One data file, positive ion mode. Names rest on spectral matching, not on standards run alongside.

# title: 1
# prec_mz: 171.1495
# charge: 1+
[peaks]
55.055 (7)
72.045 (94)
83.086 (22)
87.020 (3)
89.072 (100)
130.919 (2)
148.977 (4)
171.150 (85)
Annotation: C9H19N2O+; most likely C9H18N2O as [M+H]+. No structure assigned. RT 661 s.
Chance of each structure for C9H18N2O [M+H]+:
0.28 3-Cyclohexyl-1,1-dimethylurea, CN(C)C(=O)NC1CCCCC1
0.72 not listed

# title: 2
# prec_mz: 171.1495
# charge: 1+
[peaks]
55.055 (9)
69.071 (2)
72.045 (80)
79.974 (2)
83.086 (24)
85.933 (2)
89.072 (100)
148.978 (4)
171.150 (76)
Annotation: Main product ions: 89.072 C3H9N2O+, 72.045 C3H6NO+. C9H19N2O+; most likely C9H18N2O as [M+H]+. No structure assigned. RT 677 s.
Chance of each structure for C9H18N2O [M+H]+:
0.28 3-Cyclohexyl-1,1-dimethylurea, CN(C)C(=O)NC1CCCCC1
0.72 not listed

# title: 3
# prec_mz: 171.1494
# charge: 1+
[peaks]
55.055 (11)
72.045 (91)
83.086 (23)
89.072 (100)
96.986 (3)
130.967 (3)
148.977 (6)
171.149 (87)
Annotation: Peaks explained: 89.072 C3H9N2O+, 83.086 C6H11+, 72.045 C3H6NO+. C9H19N2O+; most likely C9H18N2O as [M+H]+. No structure assigned. RT 649 s.
Chance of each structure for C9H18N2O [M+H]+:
0.28 3-Cyclohexyl-1,1-dimethylurea, CN(C)C(=O)NC1CCCCC1
0.72 not listed

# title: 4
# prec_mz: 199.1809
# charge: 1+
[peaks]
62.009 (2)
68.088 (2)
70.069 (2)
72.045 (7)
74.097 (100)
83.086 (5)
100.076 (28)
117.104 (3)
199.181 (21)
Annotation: Fragments: 100.076 C5H10NO+, 83.086 C6H11+, 74.097 C4H12N+, 72.045 C3H6NO+. C11H23N2O+; most likely C11H22N2O as [M+H]+. No structure assigned. Likely class: Organic carbonic acids and derivatives. RT 712 s.
Chance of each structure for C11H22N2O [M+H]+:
0.20 3-cyclohexyl-1,1-diethylurea, CCN(CC)C(=O)NC1CCCCC1
0.80 not listed

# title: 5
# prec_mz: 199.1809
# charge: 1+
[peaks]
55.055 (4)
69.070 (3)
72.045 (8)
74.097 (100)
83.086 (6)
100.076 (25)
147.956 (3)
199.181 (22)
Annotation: Fragment formulas: 100.076 C5H10NO+, 74.097 C4H12N+. C11H23N2O+; most likely C11H22N2O as [M+H]+. No structure assigned. Likely class: Organic carbonic acids and derivatives. RT 701 s.
Chance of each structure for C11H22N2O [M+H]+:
0.20 3-cyclohexyl-1,1-diethylurea, CCN(CC)C(=O)NC1CCCCC1
0.80 not listed

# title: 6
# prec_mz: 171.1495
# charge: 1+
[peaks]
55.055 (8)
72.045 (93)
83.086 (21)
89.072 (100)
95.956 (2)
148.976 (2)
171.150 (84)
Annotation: Fragments: 89.072 C3H9N2O+, 72.045 C3H6NO+. C9H19N2O+; most likely C9H18N2O as [M+H]+. No structure assigned. RT 699 s.
Chance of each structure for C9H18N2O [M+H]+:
0.28 3-Cyclohexyl-1,1-dimethylurea, CN(C)C(=O)NC1CCCCC1
0.72 not listed

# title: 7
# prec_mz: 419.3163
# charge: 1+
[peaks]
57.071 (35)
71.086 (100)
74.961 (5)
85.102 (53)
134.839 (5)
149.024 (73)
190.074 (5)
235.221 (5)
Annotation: Unassigned. RT 676 s.

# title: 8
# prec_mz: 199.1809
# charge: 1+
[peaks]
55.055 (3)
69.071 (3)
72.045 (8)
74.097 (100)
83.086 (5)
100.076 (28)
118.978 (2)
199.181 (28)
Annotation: Fragments: 100.076 C5H10NO+, 83.086 C6H11+, 74.097 C4H12N+, 72.045 C3H6NO+. C11H23N2O+; most likely C11H22N2O as [M+H]+. No structure assigned. Likely class: Organic carbonic acids and derivatives. RT 679 s.
Chance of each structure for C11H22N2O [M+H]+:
0.20 3-cyclohexyl-1,1-diethylurea, CCN(CC)C(=O)NC1CCCCC1
0.80 not listed

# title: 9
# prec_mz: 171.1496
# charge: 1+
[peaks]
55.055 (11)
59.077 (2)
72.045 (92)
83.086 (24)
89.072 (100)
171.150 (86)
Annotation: Peaks explained: 89.072 C3H9N2O+, 83.086 C6H11+, 72.045 C3H6NO+, 55.055 C4H7+. C9H19N2O+; most likely C9H18N2O as [M+H]+. No structure assigned. RT 683 s.
Chance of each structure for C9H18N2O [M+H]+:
0.28 3-Cyclohexyl-1,1-dimethylurea, CN(C)C(=O)NC1CCCCC1
0.72 not listed

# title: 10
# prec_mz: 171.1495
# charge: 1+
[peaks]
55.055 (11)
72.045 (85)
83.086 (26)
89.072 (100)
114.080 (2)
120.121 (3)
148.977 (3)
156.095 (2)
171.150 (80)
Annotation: Assigned ions: 89.072 C3H9N2O+, 83.086 C6H11+, 72.045 C3H6NO+, 55.055 C4H7+. C9H19N2O+; most likely C9H18N2O as [M+H]+. No structure assigned. RT 694 s.
Chance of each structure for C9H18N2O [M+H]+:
0.28 3-Cyclohexyl-1,1-dimethylurea, CN(C)C(=O)NC1CCCCC1
0.72 not listed

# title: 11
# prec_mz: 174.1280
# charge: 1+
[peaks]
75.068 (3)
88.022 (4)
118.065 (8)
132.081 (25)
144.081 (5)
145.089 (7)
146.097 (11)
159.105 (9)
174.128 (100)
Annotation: Fragment formulas: 144.081 C10H10N+, 132.081 C9H10N+, 118.065 C8H8N+. [M+H]+ of C12H15N. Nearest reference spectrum 2,2,4-Trimethyl-1,2-dihydroquinoline, CC1=CC(C)(C)Nc2ccccc21; the fit is partial, so an isomer is as likely. Belongs to Quinolines and derivatives. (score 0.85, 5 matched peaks). RT 712 s.

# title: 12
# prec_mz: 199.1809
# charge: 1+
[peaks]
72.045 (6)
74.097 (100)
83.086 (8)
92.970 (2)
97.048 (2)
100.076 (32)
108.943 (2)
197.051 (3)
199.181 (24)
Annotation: Fragment formulas: 100.076 C5H10NO+, 83.086 C6H11+, 74.097 C4H12N+, 72.045 C3H6NO+. C11H23N2O+; most likely C11H22N2O as [M+H]+. No structure assigned. Likely class: Organic carbonic acids and derivatives. RT 635 s.
Chance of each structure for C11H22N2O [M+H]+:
0.20 3-cyclohexyl-1,1-diethylurea, CCN(CC)C(=O)NC1CCCCC1
0.80 not listed

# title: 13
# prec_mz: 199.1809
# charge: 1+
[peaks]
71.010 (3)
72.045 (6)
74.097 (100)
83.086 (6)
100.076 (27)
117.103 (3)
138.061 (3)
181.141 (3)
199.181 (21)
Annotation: C11H23N2O+; most likely C11H22N2O as [M+H]+. No structure assigned. RT 640 s.
Chance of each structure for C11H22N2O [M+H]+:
0.20 3-cyclohexyl-1,1-diethylurea, CCN(CC)C(=O)NC1CCCCC1
0.80 not listed

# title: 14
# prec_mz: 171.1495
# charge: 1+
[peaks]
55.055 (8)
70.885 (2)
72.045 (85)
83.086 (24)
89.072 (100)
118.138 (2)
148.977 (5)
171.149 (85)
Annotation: Fragment formulas: 89.072 C3H9N2O+, 72.045 C3H6NO+. C9H19N2O+; most likely C9H18N2O as [M+H]+. No structure assigned. RT 643 s.
Chance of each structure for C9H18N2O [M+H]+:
0.28 3-Cyclohexyl-1,1-dimethylurea, CN(C)C(=O)NC1CCCCC1
0.72 not listed

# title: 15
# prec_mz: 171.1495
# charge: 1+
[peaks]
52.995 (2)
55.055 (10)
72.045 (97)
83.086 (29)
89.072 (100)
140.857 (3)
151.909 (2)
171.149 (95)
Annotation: C9H19N2O+; most likely C9H18N2O as [M+H]+. No structure assigned. RT 726 s.
Chance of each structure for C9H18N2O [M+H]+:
0.28 3-Cyclohexyl-1,1-dimethylurea, CN(C)C(=O)NC1CCCCC1
0.72 not listed

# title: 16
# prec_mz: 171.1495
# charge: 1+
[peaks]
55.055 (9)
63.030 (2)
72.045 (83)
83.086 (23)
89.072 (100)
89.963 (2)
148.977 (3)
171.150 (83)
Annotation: Peaks explained: 89.072 C3H9N2O+, 72.045 C3H6NO+. C9H19N2O+; most likely C9H18N2O as [M+H]+. No structure assigned. RT 672 s.
Chance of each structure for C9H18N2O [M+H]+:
0.28 3-Cyclohexyl-1,1-dimethylurea, CN(C)C(=O)NC1CCCCC1
0.72 not listed

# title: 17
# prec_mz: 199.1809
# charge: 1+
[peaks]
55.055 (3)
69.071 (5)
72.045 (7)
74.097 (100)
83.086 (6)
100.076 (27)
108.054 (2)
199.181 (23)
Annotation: Assigned ions: 100.076 C5H10NO+, 83.086 C6H11+, 74.097 C4H12N+, 72.045 C3H6NO+, 69.071 C5H9+. C11H23N2O+; most likely C11H22N2O as [M+H]+. No structure assigned. RT 674 s.
Chance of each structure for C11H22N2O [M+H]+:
0.20 3-cyclohexyl-1,1-diethylurea, CCN(CC)C(=O)NC1CCCCC1
0.80 not listed

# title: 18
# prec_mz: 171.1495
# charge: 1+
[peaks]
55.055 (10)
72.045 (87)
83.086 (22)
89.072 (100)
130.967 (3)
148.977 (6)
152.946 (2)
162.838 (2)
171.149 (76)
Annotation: Fragments: 89.072 C3H9N2O+, 83.086 C6H11+, 72.045 C3H6NO+, 55.055 C4H7+. C9H19N2O+; most likely C9H18N2O as [M+H]+. No structure assigned. RT 638 s.
Chance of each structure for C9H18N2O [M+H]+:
0.28 3-Cyclohexyl-1,1-dimethylurea, CN(C)C(=O)NC1CCCCC1
0.72 not listed

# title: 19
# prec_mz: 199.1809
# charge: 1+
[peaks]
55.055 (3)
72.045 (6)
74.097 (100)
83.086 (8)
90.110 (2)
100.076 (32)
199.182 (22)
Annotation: Fragments: 100.076 C5H10NO+, 83.086 C6H11+, 74.097 C4H12N+, 72.045 C3H6NO+. C11H23N2O+; most likely C11H22N2O as [M+H]+. No structure assigned. Likely class: Organic carbonic acids and derivatives. RT 685 s.
Chance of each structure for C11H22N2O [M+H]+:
0.20 3-cyclohexyl-1,1-diethylurea, CCN(CC)C(=O)NC1CCCCC1
0.80 not listed

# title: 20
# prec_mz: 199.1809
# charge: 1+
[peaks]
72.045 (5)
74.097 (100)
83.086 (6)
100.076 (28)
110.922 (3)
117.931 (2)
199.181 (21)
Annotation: C11H23N2O+; most likely C11H22N2O as [M+H]+. No structure assigned. Likely class: Organic carbonic acids and derivatives. RT 663 s.
Chance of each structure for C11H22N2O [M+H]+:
0.20 3-cyclohexyl-1,1-diethylurea, CCN(CC)C(=O)NC1CCCCC1
0.80 not listed

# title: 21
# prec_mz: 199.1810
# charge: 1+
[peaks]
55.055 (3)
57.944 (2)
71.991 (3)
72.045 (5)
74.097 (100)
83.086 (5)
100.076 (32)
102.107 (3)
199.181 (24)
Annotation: Fragment formulas: 100.076 C5H10NO+, 83.086 C6H11+, 74.097 C4H12N+, 72.045 C3H6NO+. C11H23N2O+; most likely C11H22N2O as [M+H]+. No structure assigned. Likely class: Organic carbonic acids and derivatives. RT 645 s.
Chance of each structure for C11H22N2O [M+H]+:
0.20 3-cyclohexyl-1,1-diethylurea, CCN(CC)C(=O)NC1CCCCC1
0.80 not listed

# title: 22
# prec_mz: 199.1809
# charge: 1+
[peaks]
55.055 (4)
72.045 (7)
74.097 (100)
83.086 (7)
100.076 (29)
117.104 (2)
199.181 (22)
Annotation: Fragments: 100.076 C5H10NO+, 83.086 C6H11+, 74.097 C4H12N+, 72.045 C3H6NO+. C11H23N2O+; most likely C11H22N2O as [M+H]+. No structure assigned. RT 695 s.
Chance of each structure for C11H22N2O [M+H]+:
0.20 3-cyclohexyl-1,1-diethylurea, CCN(CC)C(=O)NC1CCCCC1
0.80 not listed

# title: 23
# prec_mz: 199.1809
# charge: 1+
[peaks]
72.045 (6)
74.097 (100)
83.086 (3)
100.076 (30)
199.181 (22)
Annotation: Peaks explained: 100.076 C5H10NO+, 74.097 C4H12N+, 72.045 C3H6NO+. C11H23N2O+; most likely C11H22N2O as [M+H]+. No structure assigned. Likely class: Organic carbonic acids and derivatives. RT 690 s.
Chance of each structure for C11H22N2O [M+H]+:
0.20 3-cyclohexyl-1,1-diethylurea, CCN(CC)C(=O)NC1CCCCC1
0.80 not listed

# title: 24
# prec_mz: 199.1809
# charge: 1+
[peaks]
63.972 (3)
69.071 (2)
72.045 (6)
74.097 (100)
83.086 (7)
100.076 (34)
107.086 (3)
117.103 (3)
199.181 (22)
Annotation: Fragment formulas: 100.076 C5H10NO+, 83.086 C6H11+, 74.097 C4H12N+, 72.045 C3H6NO+. C11H23N2O+; most likely C11H22N2O as [M+H]+. No structure assigned. RT 658 s.
Chance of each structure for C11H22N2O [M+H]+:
0.20 3-cyclohexyl-1,1-diethylurea, CCN(CC)C(=O)NC1CCCCC1
0.80 not listed

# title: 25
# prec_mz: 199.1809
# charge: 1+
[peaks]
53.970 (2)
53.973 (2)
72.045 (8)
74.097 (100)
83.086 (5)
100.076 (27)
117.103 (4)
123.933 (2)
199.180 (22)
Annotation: Fragments: 100.076 C5H10NO+, 83.086 C6H11+, 74.097 C4H12N+, 72.045 C3H6NO+. C11H23N2O+; most likely C11H22N2O as [M+H]+. No structure assigned. Likely class: Organic carbonic acids and derivatives. RT 717 s.
Chance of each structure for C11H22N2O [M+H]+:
0.20 3-cyclohexyl-1,1-diethylurea, CCN(CC)C(=O)NC1CCCCC1
0.80 not listed

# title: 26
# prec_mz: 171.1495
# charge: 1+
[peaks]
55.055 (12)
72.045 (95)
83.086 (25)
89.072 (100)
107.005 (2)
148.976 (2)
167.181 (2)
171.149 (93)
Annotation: Peaks explained: 89.072 C3H9N2O+, 72.045 C3H6NO+. C9H19N2O+; most likely C9H18N2O as [M+H]+. No structure assigned. RT 709 s.
Chance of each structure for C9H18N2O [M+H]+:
0.28 3-Cyclohexyl-1,1-dimethylurea, CN(C)C(=O)NC1CCCCC1
0.72 not listed

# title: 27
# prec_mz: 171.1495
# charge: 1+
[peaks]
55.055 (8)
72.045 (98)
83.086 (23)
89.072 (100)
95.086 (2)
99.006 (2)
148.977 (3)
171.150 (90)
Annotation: Fragments: 89.072 C3H9N2O+, 83.086 C6H11+, 72.045 C3H6NO+, 55.055 C4H7+. C9H19N2O+; most likely C9H18N2O as [M+H]+. No structure assigned. RT 721 s.
Chance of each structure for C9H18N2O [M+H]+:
0.28 3-Cyclohexyl-1,1-dimethylurea, CN(C)C(=O)NC1CCCCC1
0.72 not listed

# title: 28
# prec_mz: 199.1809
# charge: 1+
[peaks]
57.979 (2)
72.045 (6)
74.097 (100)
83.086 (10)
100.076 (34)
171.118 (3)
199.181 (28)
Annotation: Fragments: 100.076 C5H10NO+, 83.086 C6H11+, 74.097 C4H12N+, 72.045 C3H6NO+. C11H23N2O+; most likely C11H22N2O as [M+H]+. No structure assigned. Likely class: Organic carbonic acids and derivatives. RT 706 s.
Chance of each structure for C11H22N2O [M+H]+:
0.20 3-cyclohexyl-1,1-diethylurea, CCN(CC)C(=O)NC1CCCCC1
0.80 not listed

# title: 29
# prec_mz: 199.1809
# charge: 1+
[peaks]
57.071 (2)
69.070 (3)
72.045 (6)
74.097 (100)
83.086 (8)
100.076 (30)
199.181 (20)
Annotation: Fragment formulas: 100.076 C5H10NO+, 83.086 C6H11+, 74.097 C4H12N+, 72.045 C3H6NO+. C11H23N2O+; most likely C11H22N2O as [M+H]+. No structure assigned. Likely class: Organic carbonic acids and derivatives. RT 669 s.
Chance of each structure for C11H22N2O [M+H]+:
0.20 3-cyclohexyl-1,1-diethylurea, CCN(CC)C(=O)NC1CCCCC1
0.80 not listed

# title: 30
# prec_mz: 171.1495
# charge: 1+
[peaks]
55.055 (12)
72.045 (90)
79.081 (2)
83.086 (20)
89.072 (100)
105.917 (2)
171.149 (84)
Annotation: Fragment formulas: 89.072 C3H9N2O+, 83.086 C6H11+, 72.045 C3H6NO+, 55.055 C4H7+. C9H19N2O+; most likely C9H18N2O as [M+H]+. No structure assigned. RT 715 s.
Chance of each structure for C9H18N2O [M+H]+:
0.28 3-Cyclohexyl-1,1-dimethylurea, CN(C)C(=O)NC1CCCCC1
0.72 not listed

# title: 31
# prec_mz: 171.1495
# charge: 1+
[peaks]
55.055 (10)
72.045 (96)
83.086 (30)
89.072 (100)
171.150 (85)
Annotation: Peaks explained: 89.072 C3H9N2O+, 83.086 C6H11+, 72.045 C3H6NO+, 55.055 C4H7+. C9H19N2O+; most likely C9H18N2O as [M+H]+. No structure assigned. RT 704 s.
Chance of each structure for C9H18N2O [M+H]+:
0.28 3-Cyclohexyl-1,1-dimethylurea, CN(C)C(=O)NC1CCCCC1
0.72 not listed

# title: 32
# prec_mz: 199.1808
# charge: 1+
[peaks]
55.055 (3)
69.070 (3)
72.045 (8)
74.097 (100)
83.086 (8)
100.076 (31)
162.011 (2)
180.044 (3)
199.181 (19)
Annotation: Assigned ions: 100.076 C5H10NO+, 83.086 C6H11+, 74.097 C4H12N+. C11H23N2O+; most likely C11H22N2O as [M+H]+. No structure assigned. Likely class: Organic carbonic acids and derivatives. RT 653 s.
Chance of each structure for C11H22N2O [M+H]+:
0.20 3-cyclohexyl-1,1-diethylurea, CCN(CC)C(=O)NC1CCCCC1
0.80 not listed

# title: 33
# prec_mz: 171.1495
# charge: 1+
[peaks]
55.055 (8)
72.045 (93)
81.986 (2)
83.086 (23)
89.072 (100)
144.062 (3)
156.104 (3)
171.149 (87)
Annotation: Fragment formulas: 89.072 C3H9N2O+, 72.045 C3H6NO+. C9H19N2O+; most likely C9H18N2O as [M+H]+. No structure assigned. RT 667 s.
Chance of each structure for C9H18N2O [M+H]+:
0.28 3-Cyclohexyl-1,1-dimethylurea, CN(C)C(=O)NC1CCCCC1
0.72 not listed

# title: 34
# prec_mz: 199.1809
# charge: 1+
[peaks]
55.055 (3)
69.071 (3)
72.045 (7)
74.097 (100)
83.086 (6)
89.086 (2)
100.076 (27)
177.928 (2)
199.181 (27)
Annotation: Assigned ions: 100.076 C5H10NO+, 74.097 C4H12N+. C11H23N2O+; most likely C11H22N2O as [M+H]+. No structure assigned. Likely class: Organic carbonic acids and derivatives. RT 722 s.
Chance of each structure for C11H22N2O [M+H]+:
0.20 3-cyclohexyl-1,1-diethylurea, CCN(CC)C(=O)NC1CCCCC1
0.80 not listed

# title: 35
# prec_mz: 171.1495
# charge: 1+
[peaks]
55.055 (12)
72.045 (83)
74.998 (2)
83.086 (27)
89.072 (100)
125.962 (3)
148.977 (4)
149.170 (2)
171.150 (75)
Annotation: Fragments: 89.072 C3H9N2O+, 83.086 C6H11+, 72.045 C3H6NO+. C9H19N2O+; most likely C9H18N2O as [M+H]+. No structure assigned. RT 654 s.
Chance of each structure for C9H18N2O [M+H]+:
0.28 3-Cyclohexyl-1,1-dimethylurea, CN(C)C(=O)NC1CCCCC1
0.72 not listed

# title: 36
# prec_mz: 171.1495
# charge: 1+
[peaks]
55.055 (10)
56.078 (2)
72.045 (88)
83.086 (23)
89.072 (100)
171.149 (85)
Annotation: Fragments: 89.072 C3H9N2O+, 72.045 C3H6NO+. C9H19N2O+; most likely C9H18N2O as [M+H]+. No structure assigned. RT 688 s.
Chance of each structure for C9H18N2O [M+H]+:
0.28 3-Cyclohexyl-1,1-dimethylurea, CN(C)C(=O)NC1CCCCC1
0.72 not listed

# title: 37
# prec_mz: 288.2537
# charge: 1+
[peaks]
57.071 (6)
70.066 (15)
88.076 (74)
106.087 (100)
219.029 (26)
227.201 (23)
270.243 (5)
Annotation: Fragments: 106.087 C4H12NO2+, 88.076 C4H10NO+. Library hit: Lauryl diethanolamide; C16H33NO3; [M+H]+; CCCCCCCCCCCC(=O)N(CCO)CCO. The spectrum does not place double bonds or branches. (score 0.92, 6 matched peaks). RT 658 s.

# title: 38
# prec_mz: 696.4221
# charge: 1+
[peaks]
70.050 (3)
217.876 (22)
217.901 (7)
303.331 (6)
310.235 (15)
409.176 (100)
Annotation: Unassigned. RT 653 s.

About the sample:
MS platform: Q Exactive HF
Run details: extract: 20% methanol; treatment: CutA protein flow injection; medium: LB; run type: medium control
Project: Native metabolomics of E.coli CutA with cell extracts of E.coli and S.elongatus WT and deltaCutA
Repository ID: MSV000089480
